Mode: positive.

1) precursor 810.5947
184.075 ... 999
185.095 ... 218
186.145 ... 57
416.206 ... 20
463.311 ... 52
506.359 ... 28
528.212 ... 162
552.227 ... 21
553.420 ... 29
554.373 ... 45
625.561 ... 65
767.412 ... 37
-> [M+H]+ of PC 38:4, C46H84NO8P. Estimated probability 0.92. tR 792 s.
Peaks: 625.561 C42H73O3+

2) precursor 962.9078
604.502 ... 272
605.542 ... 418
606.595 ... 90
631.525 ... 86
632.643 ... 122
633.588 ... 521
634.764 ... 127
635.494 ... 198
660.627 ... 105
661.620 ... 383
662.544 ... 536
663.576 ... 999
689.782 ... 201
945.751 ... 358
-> The ion is C61H120NO6+. Class: Glycerolipids. Estimated probability 1.00. tR 1796 s.
Peaks: 633.588 C41H77O4+; 660.627 C43H82NO3+

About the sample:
Species: Mus musculus
Instrument: LTQ-FT Thermo Scientific
Run details: genotype: wild type; method: TG positive mode LC-MS, LTQ ion trap; treatment: fed high-fat diet; material: hepatocyte lipid droplets
Title: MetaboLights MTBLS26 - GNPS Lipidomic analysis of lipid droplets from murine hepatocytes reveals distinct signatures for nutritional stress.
Tags: murine
Accession: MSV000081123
